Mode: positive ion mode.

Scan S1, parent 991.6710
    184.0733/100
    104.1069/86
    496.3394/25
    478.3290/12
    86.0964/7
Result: The ion is C48H101N2O14P2+. Estimated probability 0.98. Retention time: 418 s.
Annotated peaks: 496.3394 C24H51NO7P+; 478.3290 C24H49NO6P+; 184.0733 C5H15NO4P+; 104.1069 C5H14NO+; 86.0964 C5H12N+

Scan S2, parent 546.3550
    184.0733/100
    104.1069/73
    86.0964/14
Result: Lipid: LPC 20:3 (C28H52NO7P, [M+H]+). Retention time: 418 s.
Annotated peaks: 184.0733 C5H15NO4P+; 104.1069 C5H14NO+; 86.0964 C5H12N+

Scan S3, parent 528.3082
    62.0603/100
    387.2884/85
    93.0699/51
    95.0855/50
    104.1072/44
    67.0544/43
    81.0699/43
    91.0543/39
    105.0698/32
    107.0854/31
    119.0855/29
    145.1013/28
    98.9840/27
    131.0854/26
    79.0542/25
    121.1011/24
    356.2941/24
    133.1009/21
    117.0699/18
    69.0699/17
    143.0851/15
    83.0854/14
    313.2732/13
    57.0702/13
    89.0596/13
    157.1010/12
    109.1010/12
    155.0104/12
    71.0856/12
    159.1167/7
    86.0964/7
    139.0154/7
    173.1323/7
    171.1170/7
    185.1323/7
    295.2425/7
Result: Level 3: LPE 22:5 | C27H46NO7P | [M+H]+. Retention time: 421 s.
Annotated peaks: 387.2884 C25H39O3+; 356.2941 C24H38NO+; 313.2732 C19H37O3+; 295.2425 C22H31+; 185.1323 C14H17+; 173.1323 C13H17+; 171.1170 C13H15+; 159.1167 C12H15+; 157.1010 C12H13+; 155.0104 C3H8O5P+; 145.1013 C11H13+; 143.0851 C11H11+; 139.0154 C3H8O4P+; 133.1009 C10H13+; 131.0854 C10H11+; 121.1011 C9H13+; 119.0855 C9H11+; 117.0699 C9H9+; 109.1010 C8H13+; 107.0854 C8H11+; 105.0698 C8H9+; 98.9840 H4O4P+; 95.0855 C7H11+; 93.0699 C7H9+; 91.0543 C7H7+; 83.0854 C6H11+; 81.0699 C6H9+; 79.0542 C6H7+; 71.0856 C5H11+; 69.0699 C5H9+; 67.0544 C5H7+; 62.0603 C2H8NO+; 57.0702 C4H9+

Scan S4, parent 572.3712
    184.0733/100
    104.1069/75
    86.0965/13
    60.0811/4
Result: Level 3: LPC 22:4 | C30H54NO7P | [M+H]+. Retention time: 436 s.
Annotated peaks: 184.0733 C5H15NO4P+; 104.1069 C5H14NO+; 86.0965 C5H12N+; 60.0811 C3H10N+

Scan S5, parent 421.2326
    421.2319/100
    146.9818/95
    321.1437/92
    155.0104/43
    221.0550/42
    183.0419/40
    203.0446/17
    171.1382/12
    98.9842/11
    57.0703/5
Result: Tentative: Tri(butoxyethyl)phosphate (C18H39O7P, [M+Na]+), CCCCOCCOP(=O)(OCCOCCCC)OCCOCCCC, or a close isomer. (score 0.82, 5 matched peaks). Retention time: 441 s.
Annotated peaks: 421.2319 precursor; 321.1437 C12H27NaO6P+; 221.0550 C6H15NaO5P+; 203.0446 C6H13NaO4P+; 146.9818 C2H5NaO4P+

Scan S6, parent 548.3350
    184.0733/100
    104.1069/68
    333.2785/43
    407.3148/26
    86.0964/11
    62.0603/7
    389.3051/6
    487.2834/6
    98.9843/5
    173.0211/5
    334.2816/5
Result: The ion is C27H51NO8P+. Likely class: Glycerophospholipids. Estimated probability 0.99. Retention time: 444 s.
Annotated peaks: 407.3148 C25H43O4+; 389.3051 C25H41O3+; 333.2785 C22H37O2+; 184.0733 C5H15NO4P+; 173.0211 C3H10O6P+; 104.1069 C5H14NO+; 98.9843 H4O4P+; 86.0964 C5H12N+; 62.0603 C2H8NO+

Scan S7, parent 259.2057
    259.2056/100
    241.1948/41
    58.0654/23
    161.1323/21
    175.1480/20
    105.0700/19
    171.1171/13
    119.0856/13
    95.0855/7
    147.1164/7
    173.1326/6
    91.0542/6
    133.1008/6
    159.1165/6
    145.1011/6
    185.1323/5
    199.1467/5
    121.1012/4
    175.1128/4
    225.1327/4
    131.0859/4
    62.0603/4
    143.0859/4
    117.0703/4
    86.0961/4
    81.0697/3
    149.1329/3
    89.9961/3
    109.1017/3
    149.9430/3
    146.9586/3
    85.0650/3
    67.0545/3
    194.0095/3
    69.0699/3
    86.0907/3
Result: The ion is C18H27O+. Estimated probability 1.00. Retention time: 447 s.
Annotated peaks: 259.2056 precursor; 241.1948 C18H25+; 185.1323 C14H17+; 175.1480 C13H19+; 173.1326 C13H17+; 171.1171 C13H15+; 161.1323 C12H17+; 159.1165 C12H15+; 149.1329 C11H17+; 147.1164 C11H15+; 145.1011 C11H13+; 143.0859 C11H11+; 133.1008 C10H13+; 131.0859 C10H11+; 121.1012 C9H13+; 119.0856 C9H11+; 117.0703 C9H9+; 109.1017 C8H13+; 105.0700 C8H9+; 95.0855 C7H11+; 91.0542 C7H7+; 85.0650 C5H9O+; 81.0697 C6H9+; 69.0699 C5H9+; 67.0545 C5H7+

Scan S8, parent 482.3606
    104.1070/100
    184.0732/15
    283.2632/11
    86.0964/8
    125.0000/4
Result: [M+H]+ of LPC O-16:0, C24H52NO6P; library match, given at the level the spectrum supports. Retention time: 448 s.
Annotated peaks: 184.0732 C5H15NO4P+; 125.0000 C2H6O4P+; 104.1070 C5H14NO+; 86.0964 C5H12N+

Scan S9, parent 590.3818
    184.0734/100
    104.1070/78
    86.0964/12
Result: The ion is C30H57NO8P+. Estimated probability 1.00. Retention time: 450 s.
Annotated peaks: 184.0734 C5H15NO4P+; 104.1070 C5H14NO+; 86.0964 C5H12N+

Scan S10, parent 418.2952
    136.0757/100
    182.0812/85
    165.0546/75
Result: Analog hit: FA 12:1 amide of tyrosine | [M+H]+ | delta +56.0626 | +C4H8. (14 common, 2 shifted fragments) Formula C25H39NO4, [M+H]+. Probably C4H8 more (longer chain); the site is not known. Retention time: 450 s.
Annotated peaks: 182.0812 C9H12NO3+; 165.0546 C9H9O3+; 136.0757 C8H10NO+

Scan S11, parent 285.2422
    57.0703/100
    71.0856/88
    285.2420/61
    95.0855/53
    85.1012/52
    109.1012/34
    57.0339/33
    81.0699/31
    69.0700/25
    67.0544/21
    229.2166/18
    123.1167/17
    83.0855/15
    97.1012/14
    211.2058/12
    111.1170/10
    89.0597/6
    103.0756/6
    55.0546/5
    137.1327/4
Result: C17H34O4, seen as [M+H-H2O]+: MG 14:0. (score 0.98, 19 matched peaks). Retention time: 471 s.
Annotated peaks: 285.2420 precursor; 229.2166 C14H29O2+; 211.2058 C14H27O+; 137.1327 C10H17+; 123.1167 C9H15+; 111.1170 C8H15+; 109.1012 C8H13+; 103.0756 C5H11O2+; 97.1012 C7H13+; 95.0855 C7H11+; 85.1012 C6H13+; 83.0855 C6H11+; 81.0699 C6H9+; 71.0856 C5H11+; 69.0700 C5H9+; 67.0544 C5H7+; 57.0703 C4H9+; 57.0339 C3H5O+; 55.0546 C4H7+

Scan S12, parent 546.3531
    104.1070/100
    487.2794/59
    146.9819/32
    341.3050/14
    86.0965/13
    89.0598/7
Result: C26H54NO7P, seen as [M+Na]+: LPC 18:0. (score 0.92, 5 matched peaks). Retention time: 478 s.
Annotated peaks: 487.2794 C23H45NaO7P+; 341.3050 C21H41O3+; 146.9819 C2H5NaO4P+; 104.1070 C5H14NO+; 86.0965 C5H12N+

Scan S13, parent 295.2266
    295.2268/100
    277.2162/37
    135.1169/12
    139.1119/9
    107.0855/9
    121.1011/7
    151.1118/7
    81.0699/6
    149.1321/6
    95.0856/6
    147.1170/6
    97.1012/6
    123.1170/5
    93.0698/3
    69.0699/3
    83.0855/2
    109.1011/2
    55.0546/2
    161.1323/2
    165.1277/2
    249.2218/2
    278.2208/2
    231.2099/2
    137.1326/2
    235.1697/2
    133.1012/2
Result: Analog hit: FA 18:2;O3 | [M+H-2H2O]+ | delta +2.0157 | +H2. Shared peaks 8, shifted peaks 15. Ion formula C18H31O3+. Treat the relationship as a lead only. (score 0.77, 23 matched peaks). Retention time: 481 s.
Annotated peaks: 295.2268 precursor; 277.2162 C18H29O2+; 249.2218 C17H29O+; 231.2099 C17H27+; 165.1277 C11H17O+; 161.1323 C12H17+; 151.1118 C10H15O+; 149.1321 C11H17+; 147.1170 C11H15+; 139.1119 C9H15O+; 137.1326 C10H17+; 135.1169 C10H15+; 133.1012 C10H13+; 123.1170 C9H15+; 121.1011 C9H13+; 109.1011 C8H13+; 107.0855 C8H11+; 97.1012 C7H13+; 95.0856 C7H11+; 93.0698 C7H9+; 83.0855 C6H11+; 81.0699 C6H9+; 69.0699 C5H9+; 55.0546 C4H7+

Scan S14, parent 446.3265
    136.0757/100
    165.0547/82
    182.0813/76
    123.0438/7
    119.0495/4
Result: The ion is C27H44NO4+. Estimated probability 1.00. Retention time: 488 s.
Annotated peaks: 182.0813 C9H12NO3+; 165.0547 C9H9O3+; 136.0757 C8H10NO+; 123.0438 C7H7O2+; 119.0495 C8H7O+

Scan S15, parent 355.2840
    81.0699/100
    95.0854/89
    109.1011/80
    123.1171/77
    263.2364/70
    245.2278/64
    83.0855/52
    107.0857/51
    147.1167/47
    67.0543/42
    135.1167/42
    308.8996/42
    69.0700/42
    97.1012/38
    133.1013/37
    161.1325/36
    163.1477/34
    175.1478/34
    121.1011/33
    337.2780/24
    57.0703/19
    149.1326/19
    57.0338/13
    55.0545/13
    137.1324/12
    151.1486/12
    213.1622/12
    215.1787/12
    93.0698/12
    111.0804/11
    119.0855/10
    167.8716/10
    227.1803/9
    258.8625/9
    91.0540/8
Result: Ion formula probably C21H39O4+. Another ion of the same compound would help confirm this. Estimated probability 0.86. Retention time: 492 s.
Annotated peaks: 263.2364 C18H31O+; 175.1478 C13H19+; 163.1477 C12H19+; 161.1325 C12H17+; 151.1486 C11H19+; 149.1326 C11H17+; 147.1167 C11H15+; 137.1324 C10H17+; 135.1167 C10H15+; 133.1013 C10H13+; 123.1171 C9H15+; 121.1011 C9H13+; 119.0855 C9H11+; 111.0804 C7H11O+; 109.1011 C8H13+; 107.0857 C8H11+; 97.1012 C7H13+; 95.0854 C7H11+; 93.0698 C7H9+; 91.0540 C7H7+; 83.0855 C6H11+; 81.0699 C6H9+; 69.0700 C5H9+; 67.0543 C5H7+; 57.0703 C4H9+; 57.0338 C3H5O+; 55.0545 C4H7+

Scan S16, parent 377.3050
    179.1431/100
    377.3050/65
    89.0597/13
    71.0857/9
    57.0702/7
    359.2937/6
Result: The ion is C24H41O3+. Estimated probability 0.99. Retention time: 494 s.
Annotated peaks: 377.3050 precursor; 359.2937 C24H39O2+; 179.1431 C12H19O+; 71.0857 C5H11+; 57.0702 C4H9+

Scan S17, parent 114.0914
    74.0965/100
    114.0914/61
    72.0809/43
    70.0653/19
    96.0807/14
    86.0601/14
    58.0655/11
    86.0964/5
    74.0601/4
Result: The ion is C6H12NO+. Estimated probability 0.98. Retention time: 500 s.
Annotated peaks: 114.0914 precursor; 96.0807 C6H10N+; 86.0964 C5H12N+; 86.0601 C4H8NO+; 74.0601 C3H8NO+; 72.0809 C4H10N+; 70.0653 C4H8N+; 58.0655 C3H8N+

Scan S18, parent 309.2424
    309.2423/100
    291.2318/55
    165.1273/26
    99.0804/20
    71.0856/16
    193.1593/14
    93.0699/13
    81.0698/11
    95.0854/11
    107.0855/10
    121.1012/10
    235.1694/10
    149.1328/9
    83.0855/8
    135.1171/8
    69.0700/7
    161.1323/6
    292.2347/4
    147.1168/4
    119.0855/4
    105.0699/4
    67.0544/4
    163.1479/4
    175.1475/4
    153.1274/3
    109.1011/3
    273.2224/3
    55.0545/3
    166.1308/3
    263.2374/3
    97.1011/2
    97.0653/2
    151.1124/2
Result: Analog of FA 18:3;O; mass difference +14.0157, +CH2. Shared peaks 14, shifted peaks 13. So [M+H]+ of C19H32O3. Reads as one more CH2 (methylated form or homolog). The formula is firmer than the structure. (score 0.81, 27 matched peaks). Retention time: 502 s.
Annotated peaks: 309.2423 precursor; 291.2318 C19H31O2+; 235.1694 C15H23O2+; 193.1593 C13H21O+; 175.1475 C13H19+; 165.1273 C11H17O+; 163.1479 C12H19+; 161.1323 C12H17+; 151.1124 C10H15O+; 149.1328 C11H17+; 147.1168 C11H15+; 135.1171 C10H15+; 121.1012 C9H13+; 119.0855 C9H11+; 109.1011 C8H13+; 107.0855 C8H11+; 105.0699 C8H9+; 99.0804 C6H11O+; 97.1011 C7H13+; 97.0653 C6H9O+; 95.0854 C7H11+; 93.0699 C7H9+; 83.0855 C6H11+; 81.0698 C6H9+; 71.0856 C5H11+; 69.0700 C5H9+; 67.0544 C5H7+; 55.0545 C4H7+

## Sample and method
Source given for the study: Mammalia
Mass spectrometer: Q Exactive
Sample: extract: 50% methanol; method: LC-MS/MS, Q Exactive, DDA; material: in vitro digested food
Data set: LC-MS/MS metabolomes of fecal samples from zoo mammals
